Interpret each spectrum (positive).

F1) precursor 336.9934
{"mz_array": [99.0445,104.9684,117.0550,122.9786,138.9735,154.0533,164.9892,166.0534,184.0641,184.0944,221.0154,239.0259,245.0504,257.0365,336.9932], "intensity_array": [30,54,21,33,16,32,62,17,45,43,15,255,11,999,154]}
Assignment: No annotation. Retention 39 s.

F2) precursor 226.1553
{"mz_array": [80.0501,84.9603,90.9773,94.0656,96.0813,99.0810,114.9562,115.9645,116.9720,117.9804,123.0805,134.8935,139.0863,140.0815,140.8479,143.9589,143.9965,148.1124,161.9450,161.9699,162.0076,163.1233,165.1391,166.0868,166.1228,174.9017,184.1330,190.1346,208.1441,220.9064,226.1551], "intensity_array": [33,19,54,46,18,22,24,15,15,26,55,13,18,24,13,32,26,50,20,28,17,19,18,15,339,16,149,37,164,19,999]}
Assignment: Ion C11H20N3O2+, likely [M+H]+ of C11H19N3O2; structure open. Retention 129 s.
Peak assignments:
- 80.0501 C5H6N+ loss of C6H14N2O2
- 94.0656 C6H8N+ loss of C5H12N2O2
- 96.0813 C6H10N+ loss of C5H10N2O2
- 99.0810 C6H11O+ loss of C5H9N3O
- 123.0805 C8H11O+ loss of C3H9N3O
- 139.0863 C7H11N2O+ loss of C4H9NO
- 140.0815 C6H10N3O+ loss of C5H10O
- 148.1124 C10H14N+ loss of CH6N2O2
- 163.1233 C10H15N2+ loss of CH5NO2
- 165.1391 C10H17N2+ loss of CH3NO2
- 166.0868 C9H12NO2+ loss of C2H8N2
- 166.1228 C10H16NO+ loss of CH4N2O
- 184.1330 C10H18NO2+ loss of CH2N2
- 190.1346 C11H16N3+ loss of 2 H2O
- 208.1441 C11H18N3O+ loss of H2O
- 226.1551 C11H20N3O2+ precursor

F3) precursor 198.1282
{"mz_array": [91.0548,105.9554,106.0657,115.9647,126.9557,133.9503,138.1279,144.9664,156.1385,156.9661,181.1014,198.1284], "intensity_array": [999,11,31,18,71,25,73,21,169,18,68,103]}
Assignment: Ion formula C14H16N+; adduct and structure open. Retention 185 s.
Peak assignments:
- 91.0548 C7H7+ loss of C7H9N
- 181.1014 C14H13+ loss of NH3
- 198.1284 C14H16N+ precursor

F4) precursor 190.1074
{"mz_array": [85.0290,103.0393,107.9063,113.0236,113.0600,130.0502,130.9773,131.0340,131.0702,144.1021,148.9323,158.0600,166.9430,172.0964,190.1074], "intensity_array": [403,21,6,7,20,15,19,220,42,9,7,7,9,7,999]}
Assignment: Ion formula C8H16NO4+; adduct and structure open. Retention 40 s.
Peak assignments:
- 85.0290 C4H5O2+ loss of C4H11NO2
- 103.0393 C4H7O3+ loss of C4H9NO
- 113.0600 C6H9O2+ loss of C2H7NO2
- 131.0340 C5H7O4+ loss of C3H9N
- 131.0702 C6H11O3+ loss of C2H5NO
- 190.1074 C8H16NO4+ precursor

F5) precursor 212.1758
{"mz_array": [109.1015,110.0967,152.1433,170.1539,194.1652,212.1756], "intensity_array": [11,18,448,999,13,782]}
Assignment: Ion formula C11H22N3O+; adduct and structure open. Retention 208 s.
Peak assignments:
- 152.1433 C10H18N+ loss of CH4N2O
- 170.1539 C10H20NO+ loss of CH2N2
- 212.1756 C11H22N3O+ precursor

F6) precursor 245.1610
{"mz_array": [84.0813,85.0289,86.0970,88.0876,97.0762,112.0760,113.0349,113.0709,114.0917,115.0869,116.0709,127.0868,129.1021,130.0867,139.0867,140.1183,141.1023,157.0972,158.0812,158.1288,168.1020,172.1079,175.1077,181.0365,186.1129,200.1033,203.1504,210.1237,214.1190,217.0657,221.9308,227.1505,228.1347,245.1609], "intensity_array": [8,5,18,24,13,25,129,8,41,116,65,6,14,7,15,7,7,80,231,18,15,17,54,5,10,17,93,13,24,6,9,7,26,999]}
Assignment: Ion C10H21N4O3+, likely [M+H]+ of C10H20N4O3; structure open. Likely class: Carboxylic acids and derivatives. Retention 48 s.
Chance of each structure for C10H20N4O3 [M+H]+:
- CC(=O)NC(CCCNC(=N)N(C)C)C(=O)O (in silico): 0.11
- CCNC(N)=NCCCC(NC(C)=O)C(=O)O: 0.07
- CN=C(NC)NCCCC(NC(C)=O)C(=O)O (in silico): 0.04
- none of these: 0.78
Peak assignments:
- 86.0970 C5H12N+ loss of C5H9N3O3
- 88.0876 C3H10N3+ loss of C7H11NO3
- 97.0762 C5H9N2+ loss of C5H12N2O3
- 112.0760 C6H10NO+ loss of C4H11N3O2
- 113.0349 C4H5N2O2+ loss of C6H16N2O
- 114.0917 C6H12NO+ loss of C4H9N3O2
- 115.0869 C5H11N2O+ loss of C5H10N2O2
- 116.0709 C5H10NO2+ loss of C5H11N3O
- 129.1021 C6H13N2O+ loss of C4H8N2O2
- 139.0867 C7H11N2O+ loss of C3H10N2O2
- 157.0972 C7H13N2O2+ loss of C3H8N2O
- 158.0812 C7H12NO3+ loss of C3H9N3
- 158.1288 C7H16N3O+ loss of C3H5NO2
- 168.1020 C9H14NO2+ loss of CH7N3O
- 172.1079 C7H14N3O2+ loss of C3H7NO
- 175.1077 C7H15N2O3+ loss of C3H6N2
- 186.1129 C9H16NO3+ loss of CH5N3
- 200.1033 C8H14N3O3+ loss of C2H7N
- 203.1504 C8H19N4O2+ loss of C2H2O
- 210.1237 C10H16N3O2+ loss of H2O + NH3
- 214.1190 C9H16N3O3+ loss of CH5N
- 228.1347 C10H18N3O3+ loss of NH3
- 245.1609 C10H21N4O3+ precursor

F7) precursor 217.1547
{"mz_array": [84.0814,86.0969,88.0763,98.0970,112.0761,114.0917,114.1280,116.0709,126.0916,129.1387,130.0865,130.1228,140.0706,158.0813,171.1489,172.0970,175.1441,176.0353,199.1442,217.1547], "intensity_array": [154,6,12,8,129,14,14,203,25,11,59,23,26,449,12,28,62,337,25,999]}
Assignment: Ion formula C10H21N2O3+; adduct and structure open. Likely class: Carboxylic acids and derivatives. Retention 36 s.
Peak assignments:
- 84.0814 C5H10N+ loss of C5H11NO3
- 112.0761 C6H10NO+ loss of C4H11NO2
- 116.0709 C5H10NO2+ loss of C5H11NO
- 126.0916 C7H12NO+ loss of C3H9NO2
- 130.0865 C6H12NO2+ loss of C4H9NO
- 130.1228 C7H16NO+ loss of C3H5NO2
- 140.0706 C7H10NO2+ loss of C3H11NO
- 158.0813 C7H12NO3+ loss of C3H9N
- 172.0970 C8H14NO3+ loss of C2H7N
- 175.1441 C8H19N2O2+ loss of C2H2O
- 199.1442 C10H19N2O2+ loss of H2O
- 217.1547 C10H21N2O3+ precursor

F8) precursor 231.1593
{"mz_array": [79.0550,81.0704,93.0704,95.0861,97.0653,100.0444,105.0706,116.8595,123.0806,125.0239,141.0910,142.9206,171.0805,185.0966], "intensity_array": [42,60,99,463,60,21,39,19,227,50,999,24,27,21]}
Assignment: Ion C12H23O4+, likely [M+H]+ of C12H22O4; structure open. Retention 210 s.
Peak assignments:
- 79.0550 C6H7+ loss of C6H16O4
- 81.0704 C6H9+ loss of C6H14O4
- 93.0704 C7H9+ loss of C5H14O4
- 95.0861 C7H11+ loss of C5H12O4
- 97.0653 C6H9O+ loss of C6H14O3
- 123.0806 C8H11O+ loss of C4H12O3
- 141.0910 C8H13O2+ loss of C4H10O2

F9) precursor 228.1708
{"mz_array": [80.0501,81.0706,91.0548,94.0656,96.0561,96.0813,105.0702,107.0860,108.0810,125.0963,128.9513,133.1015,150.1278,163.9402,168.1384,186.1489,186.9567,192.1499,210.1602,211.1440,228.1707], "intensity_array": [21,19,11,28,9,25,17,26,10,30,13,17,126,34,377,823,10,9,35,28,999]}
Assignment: Tentative composition C11H22N3O2+. Retention 112 s.
Peak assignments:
- 150.1278 C10H16N+ loss of CH6N2O2
- 168.1384 C10H18NO+ loss of CH4N2O
- 186.1489 C10H20NO2+ loss of CH2N2
- 210.1602 C11H20N3O+ loss of H2O
- 228.1707 C11H22N3O2+ precursor

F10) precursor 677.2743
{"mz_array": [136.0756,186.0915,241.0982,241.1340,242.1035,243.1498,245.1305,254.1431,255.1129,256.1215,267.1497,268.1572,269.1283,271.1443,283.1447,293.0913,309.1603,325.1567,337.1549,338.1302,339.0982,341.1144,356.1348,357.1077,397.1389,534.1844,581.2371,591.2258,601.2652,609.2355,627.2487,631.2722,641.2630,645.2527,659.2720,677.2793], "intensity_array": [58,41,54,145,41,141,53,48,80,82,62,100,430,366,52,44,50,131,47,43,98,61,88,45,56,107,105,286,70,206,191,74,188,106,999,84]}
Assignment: Unassigned. Retention 201 s.

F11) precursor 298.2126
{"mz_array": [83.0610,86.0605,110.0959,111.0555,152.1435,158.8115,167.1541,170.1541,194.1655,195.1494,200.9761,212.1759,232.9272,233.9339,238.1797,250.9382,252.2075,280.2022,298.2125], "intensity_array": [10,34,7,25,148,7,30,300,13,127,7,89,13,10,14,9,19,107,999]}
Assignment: Ion formula C15H28N3O3+; adduct and structure open. Retention 213 s.
Peak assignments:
- 86.0605 C4H8NO+
- 111.0555 C5H7N2O+ loss of C10H21NO2
- 152.1435 C10H18N+ loss of C5H10N2O3
- 167.1541 C10H19N2+ loss of C5H9NO3
- 170.1541 C10H20NO+ loss of C5H8N2O2
- 194.1655 C11H20N3+ loss of C4H8O3
- 195.1494 C11H19N2O+ loss of C4H9NO2
- 212.1759 C11H22N3O+ loss of C4H6O2
- 238.1797 C14H24NO2+ loss of CH4N2O
- 252.2075 C14H26N3O+ loss of CH2O2
- 280.2022 C15H26N3O2+ loss of H2O
- 298.2125 C15H28N3O3+ precursor

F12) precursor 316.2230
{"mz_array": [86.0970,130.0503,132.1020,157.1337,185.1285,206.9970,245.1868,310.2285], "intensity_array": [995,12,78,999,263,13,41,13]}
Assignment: Ion C15H30N3O4+, likely [M+H]+ of C15H29N3O4; structure open. Retention 178 s.
Chance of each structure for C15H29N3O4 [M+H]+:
- Ala-Ile-Ile, CCC(C)C(NC(=O)C(NC(=O)C(C)N)C(C)CC)C(=O)O: 0.08
- Ala-Ile-Leu, CCC(C)C(NC(=O)C(C)N)C(=O)NC(CC(C)C)C(=O)O: 0.06
- Ala-Leu-Ile, CCC(C)C(NC(=O)C(CC(C)C)NC(=O)C(C)N)C(=O)O: 0.05
- Ala-Leu-Leu, CC(C)CC(NC(=O)C(CC(C)C)NC(=O)C(C)N)C(=O)O: 0.03
- none of these: 0.78
Peak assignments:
- 86.0970 C5H12N+
- 132.1020 C6H14NO2+ loss of C9H16N2O2
- 157.1337 C8H17N2O+ loss of C7H13NO3
- 185.1285 C9H17N2O2+ loss of C6H13NO2
- 245.1868 C12H25N2O3+ loss of C3H5NO

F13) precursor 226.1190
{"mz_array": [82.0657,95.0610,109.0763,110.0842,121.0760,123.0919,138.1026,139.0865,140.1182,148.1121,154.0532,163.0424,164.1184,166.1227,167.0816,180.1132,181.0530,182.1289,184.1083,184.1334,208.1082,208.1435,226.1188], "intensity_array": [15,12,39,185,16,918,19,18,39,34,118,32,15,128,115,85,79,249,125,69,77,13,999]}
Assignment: Ion C10H16N3O3+, likely [M+H]+ of C10H15N3O3; structure open. Likely class: Carboxylic acids and derivatives. Retention 40 s.
Chance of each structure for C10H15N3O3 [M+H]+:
- CC(=O)NC(Cc1cnc(C)n1C)C(=O)O (in silico): 0.14
- CC(=O)NC(Cc1c(C)ncn1C)C(=O)O (in silico): 0.03
- none of these: 0.83
Peak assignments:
- 109.0763 C6H9N2+ loss of C4H7NO3
- 123.0919 C7H11N2+ loss of C3H5NO3
- 140.1182 C7H14N3+ loss of C3H2O3
- 154.0532 C10H6N2+•
- 167.0816 C8H11N2O2+ loss of C2H5NO
- 180.1132 C9H14N3O+ loss of CH2O2
- 182.1289 C9H16N3O+ loss of CO2
- 184.1083 C8H14N3O2+ loss of C2H2O
- 208.1082 C10H14N3O2+ loss of H2O
- 226.1188 C10H16N3O3+ precursor

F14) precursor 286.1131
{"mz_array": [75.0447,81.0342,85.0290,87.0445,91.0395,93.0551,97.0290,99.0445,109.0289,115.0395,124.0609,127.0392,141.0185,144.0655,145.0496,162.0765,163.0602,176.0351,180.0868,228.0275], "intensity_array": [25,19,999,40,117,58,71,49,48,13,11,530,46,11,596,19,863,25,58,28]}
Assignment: Ion C9H20NO9+, likely [M+NH4]+ of C9H16O9; structure open. Retention 40 s.
Peak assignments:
- 85.0290 C4H5O2+
- 87.0445 C4H7O2+ loss of C5H13NO7
- 91.0395 C3H7O3+ loss of C6H13NO6
- 93.0551 C3H9O3+ loss of C6H11NO6
- 97.0290 C5H5O2+ loss of C4H15NO7
- 99.0445 C5H7O2+ loss of C4H13NO7
- 109.0289 C6H5O2+ loss of C3H15NO7
- 127.0392 C6H7O3+ loss of C3H13NO6
- 141.0185 C6H5O4+ loss of C3H15NO5
- 145.0496 C6H9O4+ loss of C3H11NO5
- 163.0602 C6H11O5+ loss of C3H9NO4
- 180.0868 C6H14NO5+ loss of C3H6O4

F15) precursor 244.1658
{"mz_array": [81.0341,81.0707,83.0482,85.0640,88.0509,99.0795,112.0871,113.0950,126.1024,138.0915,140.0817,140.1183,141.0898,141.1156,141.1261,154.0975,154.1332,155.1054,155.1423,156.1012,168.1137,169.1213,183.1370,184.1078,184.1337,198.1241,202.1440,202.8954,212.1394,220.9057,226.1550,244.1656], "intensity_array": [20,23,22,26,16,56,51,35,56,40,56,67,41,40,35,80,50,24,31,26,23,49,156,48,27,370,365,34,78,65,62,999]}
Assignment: Ion formula C11H22N3O3+; adduct and structure open. Another ion of the same compound would help confirm this. Retention 151 s.
Peak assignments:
- 81.0341 C5H5O+ loss of C6H17N3O2
- 81.0707 C6H9+ loss of C5H13N3O3
- 112.0871 C5H10N3+ loss of C6H12O3
- 126.1024 C6H12N3+ loss of C5H10O3
- 138.0915 C8H12NO+ loss of C3H10N2O2
- 140.0817 C6H10N3O+ loss of C5H12O2
- 140.1183 C7H14N3+ loss of C4H8O3
- 154.0975 C7H12N3O+ loss of C4H10O2
- 168.1137 C8H14N3O+ loss of C3H8O2
- 184.1078 C8H14N3O2+ loss of C3H8O
- 184.1337 C10H18NO2+ loss of CH4N2O
- 198.1241 C9H16N3O2+ loss of C2H6O
- 202.1440 C10H20NO3+ loss of CH2N2
- 212.1394 C10H18N3O2+ loss of CH4O
- 226.1550 C11H20N3O2+ loss of H2O
- 244.1656 C11H22N3O3+ precursor

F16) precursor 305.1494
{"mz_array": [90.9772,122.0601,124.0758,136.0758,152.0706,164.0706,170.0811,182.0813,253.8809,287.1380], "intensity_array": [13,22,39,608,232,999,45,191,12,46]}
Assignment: Ion formula C16H21N2O4+; adduct and structure open. Likely class: Pyridines and derivatives. Retention 206 s.
Peak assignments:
- 136.0758 C8H10NO+ loss of C8H11NO3
- 152.0706 C8H10NO2+ loss of C8H11NO2
- 164.0706 C9H10NO2+ loss of C7H11NO2
- 170.0811 C8H12NO3+ loss of C8H9NO
- 182.0813 C9H12NO3+ loss of C7H9NO

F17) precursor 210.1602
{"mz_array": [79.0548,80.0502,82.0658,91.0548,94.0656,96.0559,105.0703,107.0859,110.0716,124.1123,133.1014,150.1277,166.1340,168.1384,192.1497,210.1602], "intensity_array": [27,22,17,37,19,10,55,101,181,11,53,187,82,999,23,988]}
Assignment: Ion C11H20N3O+, likely [M+H]+ of C11H19N3O; structure open. Retention 191 s.
Peak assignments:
- 105.0703 C8H9+ loss of C3H11N3O
- 107.0859 C8H11+ loss of C3H9N3O
- 110.0716 C5H8N3+ loss of C6H12O
- 133.1014 C10H13+ loss of CH7N3O
- 150.1277 C10H16N+ loss of CH4N2O
- 166.1340 C9H16N3+ loss of C2H4O
- 168.1384 C10H18NO+ loss of CH2N2
- 210.1602 C11H20N3O+ precursor

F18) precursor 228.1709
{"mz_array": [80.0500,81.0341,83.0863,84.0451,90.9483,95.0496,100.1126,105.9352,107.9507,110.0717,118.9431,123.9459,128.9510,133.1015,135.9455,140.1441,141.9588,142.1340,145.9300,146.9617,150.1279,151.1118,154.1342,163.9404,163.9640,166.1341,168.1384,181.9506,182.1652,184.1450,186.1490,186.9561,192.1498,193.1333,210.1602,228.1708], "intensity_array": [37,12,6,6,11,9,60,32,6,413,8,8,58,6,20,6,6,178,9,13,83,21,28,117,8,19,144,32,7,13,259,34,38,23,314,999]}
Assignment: Ion formula C11H22N3O2+; adduct and structure open. Another ion of the same compound would help confirm this. Retention 179 s.
Peak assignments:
- 80.0500 C5H6N+ loss of C6H16N2O2
- 100.1126 C6H14N+ loss of C5H8N2O2
- 110.0717 C5H8N3+ loss of C6H14O2
- 142.1340 C7H16N3+ loss of C4H6O2
- 150.1279 C10H16N+ loss of CH6N2O2
- 151.1118 C10H15O+ loss of CH7N3O
- 154.1342 C8H16N3+ loss of C3H6O2
- 166.1341 C9H16N3+ loss of C2H6O2
- 168.1384 C10H18NO+ loss of CH4N2O
- 186.1490 C10H20NO2+ loss of CH2N2
- 192.1498 C11H18N3+ loss of 2 H2O
- 193.1333 C11H17N2O+ loss of H2O + NH3
- 210.1602 C11H20N3O+ loss of H2O
- 228.1708 C11H22N3O2+ precursor

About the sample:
Species: Stachytarpheta cayennensis
Mass spectrometer: Q Exactive
Material: plant
Latitude and longitude as deposited: 21.64 N, 158.07 W
Method: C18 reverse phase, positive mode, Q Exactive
Extract: methanol-water (4:1)
Dataset: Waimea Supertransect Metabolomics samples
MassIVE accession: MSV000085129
